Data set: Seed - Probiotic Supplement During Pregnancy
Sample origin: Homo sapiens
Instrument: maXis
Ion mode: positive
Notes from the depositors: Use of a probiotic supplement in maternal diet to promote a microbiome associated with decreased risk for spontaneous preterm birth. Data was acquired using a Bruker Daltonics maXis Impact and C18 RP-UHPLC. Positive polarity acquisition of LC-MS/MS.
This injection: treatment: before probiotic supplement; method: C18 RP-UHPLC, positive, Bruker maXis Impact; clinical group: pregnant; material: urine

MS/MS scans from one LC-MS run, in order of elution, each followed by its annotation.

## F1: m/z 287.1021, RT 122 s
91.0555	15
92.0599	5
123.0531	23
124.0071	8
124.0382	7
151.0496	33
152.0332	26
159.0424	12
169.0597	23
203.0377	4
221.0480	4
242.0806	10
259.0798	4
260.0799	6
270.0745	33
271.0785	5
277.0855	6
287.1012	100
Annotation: Phenylacetylglutamine, NC(=O)CCC(NC(=O)Cc1ccccc1)C(=O)O; C13H16N2O4, [M+Na]+. No standard was run. (p = 0.94).
Possible structures for C13H16N2O4 [M+Na]+ (probability): Phenylacetylglutamine, NC(=O)CCC(NC(=O)Cc1ccccc1)C(=O)O, p=0.94 | none of these, p=0.06
Peaks: 287.1012 precursor | 270.0745 C13H13NNaO4+ loss of NH3 | 260.0799 C11H13N2NaO4+• | 242.0806 C12H13NNaO3+ loss of CH3NO | 169.0597 C5H10N2NaO3+ loss of C8H6O | 159.0424 C8H8NaO2+ loss of C5H8N2O2 | 152.0332 C5H7NNaO3+ loss of C8H9NO | 151.0496 C5H8N2NaO2+ loss of C8H8O2 | 124.0382 C4H7NNaO2+ loss of C9H9NO2 | 123.0531 C4H8N2NaO+ loss of C9H8O3 | 91.0555 C7H7+ benzyl/tropylium

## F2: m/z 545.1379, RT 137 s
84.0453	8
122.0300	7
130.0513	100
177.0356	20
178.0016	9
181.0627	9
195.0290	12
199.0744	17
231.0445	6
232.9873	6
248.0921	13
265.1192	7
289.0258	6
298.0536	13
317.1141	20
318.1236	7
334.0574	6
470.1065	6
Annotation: C21H29N4O9S2+; most likely C21H28N4O9S2 as [M+H]+. No structure assigned. (p = 0.97).
Possible structures for C21H28N4O9S2 [M+H]+ (probability): NC(CSSCC(NC(=O)CCC(NC(=O)Cc1ccccc1)C(=O)O)C(=O)NCC(=O)O)C(=O)O (in silico), p=0.20 | none of these, p=0.80
Peaks: 470.1065 C19H24N3O7S2+ loss of C2H5NO2 | 265.1192 C13H17N2O4+ | 232.9873 C6H5N2O6S+ | 199.0744 C11H9N3O+• | 181.0627 C8H9N2O3+ | 130.0513 C5H8NO3+ | 84.0453 C4H6NO+

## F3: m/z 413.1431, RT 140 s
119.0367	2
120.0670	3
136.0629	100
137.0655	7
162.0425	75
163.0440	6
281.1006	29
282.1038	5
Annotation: [M+H]+ of N6-Threonylcarbamoyladenosine (C15H20N6O8); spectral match. n1cnc(NC(=O)NC(C(=O)O)C(C)O)c2ncn(C3OC(CO)C(O)C3O)c12.
Peaks: 281.1006 C10H13N6O4+ (piece *n1cnc2c(NC(=O)NC(C(=O)O)C(C)O)ncnc21) | 162.0425 C6H4N5O+ | 136.0629 C5H6N5+ protonated adenine | 120.0670 C4H10NO3+ (piece *NC(C(=O)O)C(C)O) | 119.0367 C5H3N4+

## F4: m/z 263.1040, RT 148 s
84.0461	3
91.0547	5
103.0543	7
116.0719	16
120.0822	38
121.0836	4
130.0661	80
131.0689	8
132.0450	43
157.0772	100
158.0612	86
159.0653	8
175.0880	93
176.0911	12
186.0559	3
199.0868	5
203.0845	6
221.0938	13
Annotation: C13H15N2O4+; most likely C13H14N2O4 as [M+H]+. No structure assigned. (p = 0.97).
Possible structures for C13H14N2O4 [M+H]+ (probability): 2-acetamido-3-(2-oxo-1,3-dihydroindol-3-yl)propanoic acid, CC(=O)NC(CC1C(=O)Nc2ccccc21)C(=O)O, p=0.30 | CC(=O)N1C(C(=O)O)CC2(O)c3ccccc3NC12, p=0.15 | none of these, p=0.55
Peaks: 221.0938 C11H13N2O3+ loss of C2H2O | 199.0868 C12H11N2O+ loss of CH2O2 + H2O | 175.0880 C10H11N2O+ loss of C3H4O3 | 158.0612 C10H8NO+ loss of C3H7NO3 | 157.0772 C10H9N2+ loss of C3H6O4 | 132.0450 C8H6NO+ loss of C5H9NO3 | 130.0661 C9H8N+ loss of C4H7NO4 | 120.0822 C8H10N+ loss of C5H5NO4 | 116.0719 C5H10NO2+ loss of C8H5NO2 | 103.0543 C8H7+ loss of C5H8N2O4 | 91.0547 C7H7+ loss of C6H8N2O4

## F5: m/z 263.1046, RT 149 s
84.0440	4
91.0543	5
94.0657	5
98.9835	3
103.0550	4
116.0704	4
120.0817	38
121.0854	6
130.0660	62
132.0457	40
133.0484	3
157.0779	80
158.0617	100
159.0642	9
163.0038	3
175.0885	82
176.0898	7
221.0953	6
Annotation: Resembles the [M+H]+ spectrum of a known compound (CC(=O)NC(Cc1c[nH]c2ccccc(=O)c12)C(=O)O, m/z 275.1026); the precursor differs by -C. (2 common, 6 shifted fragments) That gives C13H14N2O4 ([M+H]+). Treat the relationship as a lead only.
Peaks: 175.0885 C10H11N2O+ loss of C3H4O3 | 158.0617 C10H8NO+ loss of C3H7NO3 | 157.0779 C10H9N2+ loss of C3H6O4 | 130.0660 C9H8N+ loss of C4H7NO4 | 120.0817 C8H10N+ loss of C5H5NO4 | 103.0550 C8H7+ loss of C5H8N2O4

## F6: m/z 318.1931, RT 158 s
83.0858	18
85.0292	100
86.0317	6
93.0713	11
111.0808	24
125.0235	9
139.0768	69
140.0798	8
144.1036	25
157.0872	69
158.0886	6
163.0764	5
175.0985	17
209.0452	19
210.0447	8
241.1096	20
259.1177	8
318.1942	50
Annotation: Level 3: CAR 8:1;O2 | C15H27NO6 | [M+H]+.
Peaks: 318.1942 precursor | 241.1096 C12H17O5+ loss of C3H11NO | 175.0985 C8H15O4+ loss of C7H13NO2 | 163.0764 C10H11O2+ loss of C5H17NO4 | 157.0872 C8H13O3+ loss of C7H15NO3 | 144.1036 C7H14NO2+ loss of C8H14O4 | 139.0768 C8H11O2+ loss of C7H17NO4 | 125.0235 C6H5O3+ loss of C9H23NO3 | 111.0808 C7H11O+ | 93.0713 C7H9+ | 85.0292 C4H5O2+ | 83.0858 C6H11+

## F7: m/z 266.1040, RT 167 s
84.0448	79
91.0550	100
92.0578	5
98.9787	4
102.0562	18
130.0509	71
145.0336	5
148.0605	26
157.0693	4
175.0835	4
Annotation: Level 2: N-Phenylacetylglutamic acid | C13H15NO5 | [M+H]+ | O=C(O)CCC(NC(=O)Cc1ccccc1)C(=O)O.
Peaks: 148.0605 C5H10NO4+ (piece *NC(CCC(=O)O)C(=O)O) | 130.0509 C5H8NO3+ loss of C8H8O2 | 102.0562 C4H8NO2+ loss of C9H8O3 | 91.0550 C7H7+ benzyl/tropylium | 84.0448 C4H6NO+ loss of C9H10O4

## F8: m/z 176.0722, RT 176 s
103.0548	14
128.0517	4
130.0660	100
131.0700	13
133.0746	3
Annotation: C10H10NO2+; most likely C10H9NO2 as [M+H]+. No structure assigned. (p = 1.00).
Possible structures for C10H9NO2 [M+H]+ (probability): Indole-3-acetic acid, O=C(O)Cc1c[nH]c2ccccc12, p=0.38 | none of these, p=0.62
Peaks: 130.0660 C9H8N+ loss of CH2O2 | 103.0548 C8H7+ loss of C2H3NO2

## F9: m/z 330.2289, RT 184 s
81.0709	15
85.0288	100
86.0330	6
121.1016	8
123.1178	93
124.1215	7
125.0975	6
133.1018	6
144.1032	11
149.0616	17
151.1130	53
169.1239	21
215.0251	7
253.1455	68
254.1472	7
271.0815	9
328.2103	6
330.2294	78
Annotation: [M+H]+ of CAR 10:1;O, C17H31NO5 (rule-based lipid annotation).
Peaks: 330.2294 precursor | 253.1455 C14H21O4+ loss of C3H11NO | 169.1239 C10H17O2+ loss of C7H15NO3 | 151.1130 C10H15O+ loss of C7H17NO4 | 149.0616 C9H9O2+ loss of C8H23NO3 | 144.1032 C7H14NO2+ loss of C10H18O3 | 133.1018 C10H13+ loss of C7H19NO5 | 125.0975 C8H13O+ | 123.1178 C9H15+ | 121.1016 C9H13+ | 85.0288 C4H5O2+ | 81.0709 C6H9+

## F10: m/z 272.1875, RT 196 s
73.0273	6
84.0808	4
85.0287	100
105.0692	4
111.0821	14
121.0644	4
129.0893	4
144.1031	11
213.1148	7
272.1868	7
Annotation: Fragments are those of a acylcarnitine. Mass fits CAR 7:1, C14H25NO4, as [M+H]+. The chain is known only by its carbons and double bonds.
Peaks: 272.1868 precursor | 144.1031 C7H14NO2+ loss of C7H12O2 | 111.0821 C7H11O+ loss of C7H15NO3 | 85.0287 C4H5O2+ loss of C10H21NO2

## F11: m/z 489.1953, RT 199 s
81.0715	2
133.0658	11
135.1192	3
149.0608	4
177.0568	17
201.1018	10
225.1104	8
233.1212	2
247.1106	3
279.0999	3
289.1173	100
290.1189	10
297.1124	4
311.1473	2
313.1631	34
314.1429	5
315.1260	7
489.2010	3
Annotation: No confident match or formula.

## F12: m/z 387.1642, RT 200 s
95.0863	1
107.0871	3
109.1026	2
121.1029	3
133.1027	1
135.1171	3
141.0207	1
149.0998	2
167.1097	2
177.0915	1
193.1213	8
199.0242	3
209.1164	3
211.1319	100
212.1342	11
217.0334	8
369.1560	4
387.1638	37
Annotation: C16H28NaO9+; most likely C16H28O9 as [M+Na]+. No structure assigned. (p = 0.97).
Peaks: 387.1638 precursor | 217.0334 C6H10NaO7+ loss of C10H18O2 | 211.1319 C10H20NaO3+ loss of C6H8O6 | 193.1213 C10H18NaO2+ loss of C6H10O7

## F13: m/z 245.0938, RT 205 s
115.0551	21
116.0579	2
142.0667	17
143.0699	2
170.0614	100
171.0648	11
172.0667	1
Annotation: C13H13N2O3+; most likely C13H12N2O3 as [M+H]+. No structure assigned. (p = 1.00).
Possible structures for C13H12N2O3 [M+H]+ (probability): Indolyl-3-acryloylglycine, O=C(O)CNC(=O)C=Cc1c[nH]c2ccccc12, p=0.30 | 2-[3-(1H-indol-2-yl)prop-2-enoylamino]acetic acid, O=C(O)CNC(=O)C=Cc1cc2ccccc2[nH]1, p=0.18 | none of these, p=0.52
Peaks: 170.0614 C11H8NO+ loss of C2H5NO2 | 142.0667 C10H8N+ loss of C3H5NO3 | 115.0551 C9H7+ loss of C4H6N2O3

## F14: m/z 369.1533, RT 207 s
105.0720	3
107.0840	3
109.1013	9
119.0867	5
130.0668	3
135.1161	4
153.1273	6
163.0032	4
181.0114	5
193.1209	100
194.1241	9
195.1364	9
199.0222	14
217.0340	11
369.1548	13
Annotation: C16H26NaO8+; most likely C16H26O8 as [M+Na]+. No structure assigned. (p = 0.92).
Peaks: 369.1548 precursor | 217.0340 C6H10NaO7+ loss of C10H16O | 199.0222 C6H8NaO6+ loss of C10H18O2 | 195.1364 C10H20NaO2+ loss of C6H6O6 | 193.1209 C10H18NaO2+ loss of C6H8O6 | 181.0114 C6H6NaO5+ loss of C10H20O3 | 119.0867 C9H11+ | 109.1013 C8H13+

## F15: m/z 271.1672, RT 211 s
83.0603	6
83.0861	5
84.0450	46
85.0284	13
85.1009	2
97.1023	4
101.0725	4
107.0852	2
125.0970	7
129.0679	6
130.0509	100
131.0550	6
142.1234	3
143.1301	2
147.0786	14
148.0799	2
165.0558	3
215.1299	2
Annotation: C13H23N2O4+; most likely C13H22N2O4 as [M+H]+. No structure assigned. (p = 0.93).
Peaks: 130.0509 C5H8NO3+ loss of C8H15NO | 125.0970 C8H13O+ loss of C5H10N2O3 | 97.1023 C7H13+ loss of C6H10N2O4 | 85.0284 C4H5O2+ loss of C9H18N2O2 | 84.0450 C4H6NO+ loss of C9H17NO3 | 83.0861 C6H11+ loss of C7H12N2O4 | 83.0603 C4H7N2+ loss of C9H16O4

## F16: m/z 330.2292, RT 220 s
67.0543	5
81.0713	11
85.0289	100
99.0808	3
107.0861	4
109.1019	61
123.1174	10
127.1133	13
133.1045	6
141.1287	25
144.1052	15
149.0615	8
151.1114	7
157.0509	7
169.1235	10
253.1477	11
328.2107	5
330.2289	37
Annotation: Ion formula C17H32NO5+; adduct and structure open. Class: Fatty Acyls. (p = 1.00).
Peaks: 330.2289 precursor | 169.1235 C10H17O2+ loss of C7H15NO3 | 157.0509 C7H9O4+ loss of C10H23NO | 149.0615 C9H9O2+ loss of C8H23NO3 | 141.1287 C9H17O+ loss of C8H15NO4 | 127.1133 C8H15O+ | 123.1174 C9H15+ | 109.1019 C8H13+ | 85.0289 C4H5O2+ | 81.0713 C6H9+ | 67.0543 C5H7+

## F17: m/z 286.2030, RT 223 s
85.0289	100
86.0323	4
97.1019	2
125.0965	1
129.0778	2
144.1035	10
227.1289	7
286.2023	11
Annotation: Lipid: CAR 8:1 (C15H27NO4, [M+H]+).
Peaks: 286.2023 precursor | 227.1289 C12H19O4+ loss of C3H9N | 144.1035 C7H14NO2+ loss of C8H14O2 | 85.0289 C4H5O2+

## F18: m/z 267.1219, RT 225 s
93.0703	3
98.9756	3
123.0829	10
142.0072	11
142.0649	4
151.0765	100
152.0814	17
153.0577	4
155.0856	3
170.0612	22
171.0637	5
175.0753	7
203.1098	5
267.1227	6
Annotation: C12H20NaO5+; most likely C12H20O5 as [M+Na]+. No structure assigned. Another ion of the same compound would help confirm this. (p = 0.90).
Peaks: 267.1227 precursor | 151.0765 C9H11O2+ loss of C3H9NaO3

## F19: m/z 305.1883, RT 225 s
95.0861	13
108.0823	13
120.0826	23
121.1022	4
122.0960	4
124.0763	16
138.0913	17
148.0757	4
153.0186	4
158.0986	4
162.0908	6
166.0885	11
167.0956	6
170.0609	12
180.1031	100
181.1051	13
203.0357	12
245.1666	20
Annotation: Ion formula C17H25N2O3+; adduct and structure open. (p = 0.98).
Peaks: 245.1666 C15H21N2O+ loss of C2H4O2 | 180.1031 C10H14NO2+ loss of C7H11NO | 138.0913 C8H12NO+ loss of C9H13NO2 | 124.0763 C7H10NO+ loss of C10H15NO2 | 108.0823 C7H10N+ loss of C10H15NO3 | 95.0861 C7H11+

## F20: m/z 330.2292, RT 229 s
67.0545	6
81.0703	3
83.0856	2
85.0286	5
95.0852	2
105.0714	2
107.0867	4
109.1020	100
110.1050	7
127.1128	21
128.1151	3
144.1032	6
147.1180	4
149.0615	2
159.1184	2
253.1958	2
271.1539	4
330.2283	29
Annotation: Ion formula C17H32NO5+; adduct and structure open. (p = 0.91).
Peaks: 330.2283 precursor | 147.1180 C11H15+ loss of C6H17NO5 | 144.1032 C7H14NO2+ loss of C10H18O3 | 127.1128 C8H15O+ | 109.1020 C8H13+ | 85.0286 C4H5O2+ | 67.0545 C5H7+

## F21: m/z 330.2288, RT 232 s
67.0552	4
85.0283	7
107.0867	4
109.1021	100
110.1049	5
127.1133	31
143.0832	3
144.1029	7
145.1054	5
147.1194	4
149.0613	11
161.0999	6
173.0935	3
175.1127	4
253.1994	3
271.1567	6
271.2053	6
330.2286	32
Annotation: Ion formula C17H32NO5+; adduct and structure open. (p = 0.91).
Peaks: 330.2286 precursor | 271.1567 C14H23O5+ loss of C3H9N | 149.0613 C9H9O2+ loss of C8H23NO3 | 144.1029 C7H14NO2+ loss of C10H18O3 | 127.1133 C8H15O+ | 109.1021 C8H13+ | 85.0283 C4H5O2+ | 67.0552 C5H7+

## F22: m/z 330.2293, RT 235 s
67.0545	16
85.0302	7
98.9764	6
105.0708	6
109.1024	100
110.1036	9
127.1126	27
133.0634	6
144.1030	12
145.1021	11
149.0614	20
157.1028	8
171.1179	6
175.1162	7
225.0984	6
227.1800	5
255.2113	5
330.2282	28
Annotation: Ion formula C17H32NO5+; adduct and structure open. (p = 0.91).
Peaks: 330.2282 precursor | 171.1179 C13H15+ loss of C4H17NO5 | 157.1028 C12H13+ loss of C5H19NO5 | 149.0614 C9H9O2+ loss of C8H23NO3 | 145.1021 C11H13+ loss of C6H19NO5 | 144.1030 C7H14NO2+ loss of C10H18O3 | 127.1126 C8H15O+ | 109.1024 C8H13+ | 105.0708 C8H9+ | 67.0545 C5H7+

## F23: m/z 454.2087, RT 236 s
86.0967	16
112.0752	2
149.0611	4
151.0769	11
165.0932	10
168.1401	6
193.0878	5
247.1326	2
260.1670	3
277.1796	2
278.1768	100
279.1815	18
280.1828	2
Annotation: C22H32NO9+; most likely C22H31NO9 as [M+H]+. No structure assigned. Class: Organooxygen compounds. (p = 0.98).
Possible structures for C22H31NO9 [M+H]+ (probability): O=C(O)C1OC(Oc2cc(CCCCC(=O)N3CCCCC3)ccc2O)C(O)C(O)C1O (in silico), p=0.12 | O=C(O)C1OC(Oc2ccc(CCCCC(=O)N3CCCCC3)cc2O)C(O)C(O)C1O (in silico), p=0.10 | none of these, p=0.78
Peaks: 278.1768 C16H24NO3+ loss of C6H8O6 | 193.0878 C11H13O3+ | 168.1401 C10H18NO+ | 151.0769 C9H11O2+ | 149.0611 C9H9O2+ | 86.0967 C5H12N+

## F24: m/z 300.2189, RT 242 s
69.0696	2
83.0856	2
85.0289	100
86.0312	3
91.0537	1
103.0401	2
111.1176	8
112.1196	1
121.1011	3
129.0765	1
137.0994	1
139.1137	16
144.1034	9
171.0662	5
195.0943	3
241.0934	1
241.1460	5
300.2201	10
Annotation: CAR 9:1, C16H29NO4, [M+H]+; acylcarnitine by its class-specific fragments. Double-bond position and branching are not determined.
Peaks: 300.2201 precursor | 241.1460 C13H21O4+ loss of C3H9N | 171.0662 C8H11O4+ loss of C8H19N | 144.1034 C7H14NO2+ loss of C9H16O2 | 111.1176 C8H15+ loss of C8H15NO4 | 85.0289 C4H5O2+

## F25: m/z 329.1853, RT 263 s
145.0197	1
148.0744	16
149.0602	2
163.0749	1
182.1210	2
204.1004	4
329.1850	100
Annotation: No confident match or formula.

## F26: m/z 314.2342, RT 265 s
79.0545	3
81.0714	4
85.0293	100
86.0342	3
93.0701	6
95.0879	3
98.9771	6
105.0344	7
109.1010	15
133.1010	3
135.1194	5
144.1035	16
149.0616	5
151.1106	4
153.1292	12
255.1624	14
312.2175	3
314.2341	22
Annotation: acylcarnitine; CAR 10:1; C17H31NO4; [M+H]+.
Peaks: 314.2341 precursor | 153.1292 C10H17O+ loss of C7H15NO3 | 149.0616 C9H9O2+ loss of C8H23NO2 | 144.1035 C7H14NO2+ loss of C10H18O2 | 109.1010 C8H13+ | 105.0344 C7H5O+ | 93.0701 C7H9+ | 85.0293 C4H5O2+ | 81.0714 C6H9+

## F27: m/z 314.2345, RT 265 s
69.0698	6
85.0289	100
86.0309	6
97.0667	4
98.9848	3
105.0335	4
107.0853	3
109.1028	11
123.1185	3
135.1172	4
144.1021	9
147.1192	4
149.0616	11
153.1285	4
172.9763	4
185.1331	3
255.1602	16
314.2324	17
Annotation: Lipid: CAR 10:1 (C17H31NO4, [M+H]+).
Peaks: 314.2324 precursor | 255.1602 C14H23O4+ loss of C3H9N | 153.1285 C10H17O+ loss of C7H15NO3 | 149.0616 C9H9O2+ loss of C8H23NO2 | 144.1021 C7H14NO2+ loss of C10H18O2 | 135.1172 C10H15+ loss of C7H17NO4 | 109.1028 C8H13+ | 105.0335 C7H5O+ | 85.0289 C4H5O2+ | 69.0698 C5H9+

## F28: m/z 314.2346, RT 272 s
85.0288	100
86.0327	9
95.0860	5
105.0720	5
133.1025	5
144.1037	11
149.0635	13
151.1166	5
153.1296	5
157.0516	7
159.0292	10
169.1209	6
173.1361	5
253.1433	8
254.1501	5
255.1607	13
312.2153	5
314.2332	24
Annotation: Lipid: CAR 10:1 (C17H31NO4, [M+H]+).
Peaks: 314.2332 precursor | 255.1607 C14H23O4+ loss of C3H9N | 144.1037 C7H14NO2+ loss of C10H18O2 | 133.1025 C10H13+ loss of C7H19NO4 | 95.0860 C7H11+ | 85.0288 C4H5O2+

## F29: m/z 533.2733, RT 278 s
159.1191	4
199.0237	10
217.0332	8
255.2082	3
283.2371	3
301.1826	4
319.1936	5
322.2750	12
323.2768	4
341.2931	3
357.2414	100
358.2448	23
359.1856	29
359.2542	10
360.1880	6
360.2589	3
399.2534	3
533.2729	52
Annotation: C27H42NaO9+; most likely C27H42O9 as [M+Na]+. No structure assigned. (p = 0.97).
Possible structures for C27H42O9 [M+Na]+ (probability): 17alpha-hydroxypregnanolone glucuronide, CC(=O)C1(O)CCC2C3CCC4CC(OC5OC(C(=O)O)C(O)C(O)C5O)CCC4(C)C3CCC21C, p=0.18 | CC12CCC(O)CC1CCC1C2CCC2(C)C(C(=O)COC3OC(C(=O)O)C(O)C(O)C3O)CCC12, p=0.06 | CC12CCC(OC3OC(C(=O)O)C(O)C(O)C3O)CC1CCC1C2CCC2(C)C(C(=O)CO)CCC12, p=0.04 | none of these, p=0.72
Peaks: 533.2729 precursor | 357.2414 C21H34NaO3+ loss of C6H8O6 | 319.1936 C19H27O4+ | 217.0332 C6H10NaO7+ | 199.0237 C6H8NaO6+
